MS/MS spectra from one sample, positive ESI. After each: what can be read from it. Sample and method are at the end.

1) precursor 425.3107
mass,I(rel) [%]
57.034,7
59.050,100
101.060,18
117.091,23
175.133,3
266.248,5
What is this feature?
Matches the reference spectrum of PPG (7). Formula C21H44O8, ion [M+H]+, structure CC(O)COC(C)COC(C)COC(C)COC(C)COC(C)COC(C)CO. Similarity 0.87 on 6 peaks. It comes off at 5.2 min.
Peak assignments: 175.133 C9H19O3+; 117.091 C6H13O2+; 59.050 C3H7O+; 57.034 C3H5O+

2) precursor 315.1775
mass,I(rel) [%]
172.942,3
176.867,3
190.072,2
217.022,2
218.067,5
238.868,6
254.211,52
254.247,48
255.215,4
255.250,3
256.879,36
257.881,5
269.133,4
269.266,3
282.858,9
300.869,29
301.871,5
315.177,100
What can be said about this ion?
No annotation. It comes off at 5.2 min.

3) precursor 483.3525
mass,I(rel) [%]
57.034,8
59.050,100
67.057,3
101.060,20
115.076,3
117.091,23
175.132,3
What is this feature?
Putatively PPG (8) (C24H50O9, [M+H]+): CC(O)COC(C)COC(C)COC(C)COC(C)COC(C)COC(C)COC(C)CO. Belongs to Organic oxygen compounds / Organooxygen compounds. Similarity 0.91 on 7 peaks. It comes off at 5.2 min.
Peak assignments: 117.091 C6H13O2+; 115.076 C6H11O2+; 59.050 C3H7O+; 57.034 C3H5O+

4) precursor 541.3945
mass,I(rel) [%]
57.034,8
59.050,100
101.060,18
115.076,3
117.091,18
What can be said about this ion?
C27H56O10, seen as [M+H]+. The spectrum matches PPG (9), CC(O)COC(C)COC(C)COC(C)COC(C)COC(C)COC(C)COC(C)COC(C)CO (MSI level 2). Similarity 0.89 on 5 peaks. It comes off at 5.3 min.
Peak assignments: 117.091 C6H13O2+; 115.076 C6H11O2+; 59.050 C3H7O+; 57.034 C3H5O+

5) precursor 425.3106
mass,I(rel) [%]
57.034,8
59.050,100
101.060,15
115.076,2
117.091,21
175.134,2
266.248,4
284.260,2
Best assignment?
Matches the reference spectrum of PPG (7). Formula C21H44O8, ion [M+H]+, structure CC(O)COC(C)COC(C)COC(C)COC(C)COC(C)COC(C)CO. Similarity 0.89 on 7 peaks. It comes off at 5.3 min.
Peak assignments: 175.134 C9H19O3+; 117.091 C6H13O2+; 115.076 C6H11O2+; 59.050 C3H7O+; 57.034 C3H5O+

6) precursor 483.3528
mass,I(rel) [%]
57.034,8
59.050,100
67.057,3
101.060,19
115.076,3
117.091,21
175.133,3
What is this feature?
[M+H]+ of PPG (8) (C24H50O9); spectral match. CC(O)COC(C)COC(C)COC(C)COC(C)COC(C)COC(C)COC(C)CO. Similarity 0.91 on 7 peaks. It comes off at 5.3 min.
Peak assignments: 175.133 C9H19O3+; 117.091 C6H13O2+; 115.076 C6H11O2+; 59.050 C3H7O+; 57.034 C3H5O+

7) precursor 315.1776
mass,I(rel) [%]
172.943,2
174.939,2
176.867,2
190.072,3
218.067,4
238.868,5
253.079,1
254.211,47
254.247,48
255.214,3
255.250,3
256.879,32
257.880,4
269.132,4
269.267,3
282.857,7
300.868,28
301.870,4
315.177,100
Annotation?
Unassigned. It comes off at 5.4 min.

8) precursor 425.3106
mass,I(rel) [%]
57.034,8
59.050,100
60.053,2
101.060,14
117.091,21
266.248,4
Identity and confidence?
Level 2: PPG (7) | C21H44O8 | [M+H]+ | CC(O)COC(C)COC(C)COC(C)COC(C)COC(C)COC(C)CO. Compound class: Organic oxygen compounds / Organooxygen compounds. It comes off at 5.4 min.
Peak assignments: 117.091 C6H13O2+; 59.050 C3H7O+; 57.034 C3H5O+

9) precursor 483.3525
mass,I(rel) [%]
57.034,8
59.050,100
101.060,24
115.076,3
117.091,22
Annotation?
[M+H]+, C24H50O9, CC(O)COC(C)COC(C)COC(C)COC(C)COC(C)COC(C)COC(C)CO, PPG (8) [level 2]. (Organic oxygen compounds / Organooxygen compounds). It comes off at 5.4 min.
Peak assignments: 117.091 C6H13O2+; 115.076 C6H11O2+; 59.050 C3H7O+; 57.034 C3H5O+

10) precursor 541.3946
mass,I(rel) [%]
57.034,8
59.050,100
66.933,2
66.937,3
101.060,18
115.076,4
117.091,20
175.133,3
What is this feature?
Level 2: PPG (9) | C27H56O10 | [M+H]+ | CC(O)COC(C)COC(C)COC(C)COC(C)COC(C)COC(C)COC(C)COC(C)CO Stereochemistry is not determined. Class: Organic oxygen compounds / Organooxygen compounds. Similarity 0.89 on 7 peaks. It comes off at 5.5 min.
Peak assignments: 175.133 C9H19O3+; 117.091 C6H13O2+; 115.076 C6H11O2+; 59.050 C3H7O+; 57.034 C3H5O+

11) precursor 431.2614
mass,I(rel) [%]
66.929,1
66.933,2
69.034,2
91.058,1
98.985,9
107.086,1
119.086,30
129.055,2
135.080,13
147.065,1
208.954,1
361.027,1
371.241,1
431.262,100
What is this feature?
Ion formula C20H40NaO8+; adduct and structure open. This ion alone may not settle the call. It comes off at 5.5 min.
Peak assignments: 431.262 precursor; 135.080 C9H11O+; 129.055 C6H9O3+; 119.086 C9H11+; 69.034 C4H5O+

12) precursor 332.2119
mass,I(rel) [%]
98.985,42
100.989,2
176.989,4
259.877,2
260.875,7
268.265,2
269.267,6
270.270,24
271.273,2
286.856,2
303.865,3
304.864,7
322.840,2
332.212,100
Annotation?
No confident match or formula. It comes off at 5.5 min.

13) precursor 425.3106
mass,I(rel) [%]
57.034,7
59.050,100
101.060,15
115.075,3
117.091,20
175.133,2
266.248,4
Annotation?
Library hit: PPG (7); C21H44O8; [M+H]+; CC(O)COC(C)COC(C)COC(C)COC(C)COC(C)COC(C)CO. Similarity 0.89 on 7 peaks. It comes off at 5.5 min.
Peak assignments: 175.133 C9H19O3+; 117.091 C6H13O2+; 115.075 C6H11O2+; 59.050 C3H7O+; 57.034 C3H5O+

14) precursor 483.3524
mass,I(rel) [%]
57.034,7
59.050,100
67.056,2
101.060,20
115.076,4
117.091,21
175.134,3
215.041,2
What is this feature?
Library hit: PPG (8); C24H50O9; [M+H]+; O(CC(C)OCC(C)OCC(C)OCC(C)OCC(C)OCC(C)O)C(C)COC(C)CO. Class: Organic oxygen compounds > Organooxygen compounds. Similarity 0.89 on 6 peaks. It comes off at 5.5 min.
Peak assignments: 175.134 C9H19O3+; 117.091 C6H13O2+; 115.076 C6H11O2+; 59.050 C3H7O+; 57.034 C3H5O+

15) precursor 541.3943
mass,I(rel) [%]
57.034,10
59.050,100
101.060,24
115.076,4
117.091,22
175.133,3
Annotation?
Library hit: PPG (9); C27H56O10; [M+H]+; CC(O)COC(C)COC(C)COC(C)COC(C)COC(C)COC(C)COC(C)COC(C)CO. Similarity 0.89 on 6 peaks. It comes off at 5.5 min.
Peak assignments: 175.133 C9H19O3+; 117.091 C6H13O2+; 115.076 C6H11O2+; 59.050 C3H7O+; 57.034 C3H5O+

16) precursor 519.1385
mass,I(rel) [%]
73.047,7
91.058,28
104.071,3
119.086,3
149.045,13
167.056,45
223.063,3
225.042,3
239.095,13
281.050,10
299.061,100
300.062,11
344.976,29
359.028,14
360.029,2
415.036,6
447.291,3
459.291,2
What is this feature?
No confident match or formula. It comes off at 5.6 min.

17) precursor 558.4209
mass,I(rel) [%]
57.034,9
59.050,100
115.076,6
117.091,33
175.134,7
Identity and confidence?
PPG (9), CC(O)COC(C)COC(C)COC(C)COC(C)COC(C)COC(C)COC(C)COC(C)CO or a close isomer (C27H56O10, [M+NH4]+). It comes off at 5.6 min.
Chance of each structure for C27H56O10 [M+NH4]+: 0.49 PPG (9), CC(O)COC(C)COC(C)COC(C)COC(C)COC(C)COC(C)COC(C)COC(C)CO; 0.51 none of these
Peak assignments: 175.134 C9H19O3+; 117.091 C6H13O2+; 115.076 C6H11O2+; 59.050 C3H7O+; 57.034 C3H5O+

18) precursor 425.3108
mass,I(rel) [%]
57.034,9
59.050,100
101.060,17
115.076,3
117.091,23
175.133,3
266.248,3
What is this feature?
[M+H]+ of PPG (7) (C21H44O8); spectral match. CC(O)COC(C)COC(C)COC(C)COC(C)COC(C)COC(C)CO. (Organic oxygen compounds > Organooxygen compounds). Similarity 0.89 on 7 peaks. It comes off at 5.6 min.
Peak assignments: 175.133 C9H19O3+; 117.091 C6H13O2+; 115.076 C6H11O2+; 59.050 C3H7O+; 57.034 C3H5O+

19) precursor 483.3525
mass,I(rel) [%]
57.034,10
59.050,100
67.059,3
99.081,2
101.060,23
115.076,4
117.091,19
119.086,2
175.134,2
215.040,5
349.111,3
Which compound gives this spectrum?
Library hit: PPG (8); C24H50O9; [M+H]+; CC(O)COC(C)COC(C)COC(C)COC(C)COC(C)COC(C)COC(C)CO. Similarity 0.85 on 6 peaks. It comes off at 5.6 min.
Peak assignments: 175.134 C9H19O3+; 117.091 C6H13O2+; 115.076 C6H11O2+; 99.081 C6H11O+; 59.050 C3H7O+; 57.034 C3H5O+

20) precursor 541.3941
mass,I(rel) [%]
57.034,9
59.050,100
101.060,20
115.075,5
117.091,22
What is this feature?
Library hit: PPG (9); C27H56O10; [M+H]+; O(CC(C)O)C(C)COC(C)COC(C)COC(C)COC(C)COC(C)COC(C)COC(C)CO. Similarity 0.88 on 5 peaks. It comes off at 5.6 min.
Peak assignments: 117.091 C6H13O2+; 115.075 C6H11O2+; 59.050 C3H7O+; 57.034 C3H5O+

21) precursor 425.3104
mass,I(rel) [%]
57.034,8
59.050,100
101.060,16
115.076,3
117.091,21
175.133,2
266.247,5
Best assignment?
C21H44O8, seen as [M+H]+. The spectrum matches PPG (7), CC(O)COC(C)COC(C)COC(C)COC(C)COC(C)COC(C)CO (MSI level 2). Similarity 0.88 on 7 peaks. It comes off at 5.7 min.
Peak assignments: 175.133 C9H19O3+; 117.091 C6H13O2+; 115.076 C6H11O2+; 59.050 C3H7O+; 57.034 C3H5O+

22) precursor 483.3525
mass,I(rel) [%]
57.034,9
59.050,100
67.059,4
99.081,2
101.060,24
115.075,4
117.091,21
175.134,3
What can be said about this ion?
C24H50O9, seen as [M+H]+. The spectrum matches PPG (8), CC(O)COC(C)COC(C)COC(C)COC(C)COC(C)COC(C)COC(C)CO (MSI level 2). Belongs to Organic oxygen compounds > Organooxygen compounds. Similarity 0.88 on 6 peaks. It comes off at 5.7 min.
Peak assignments: 175.134 C9H19O3+; 117.091 C6H13O2+; 115.075 C6H11O2+; 99.081 C6H11O+; 59.050 C3H7O+; 57.034 C3H5O+

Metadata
Source: Bathymodiolus gladius
Instrument: Q Exactive
Preparation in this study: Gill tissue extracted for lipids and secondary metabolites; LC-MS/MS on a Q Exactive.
Sample metadata: material: gill tissue
Project: Bathymodiolus comp
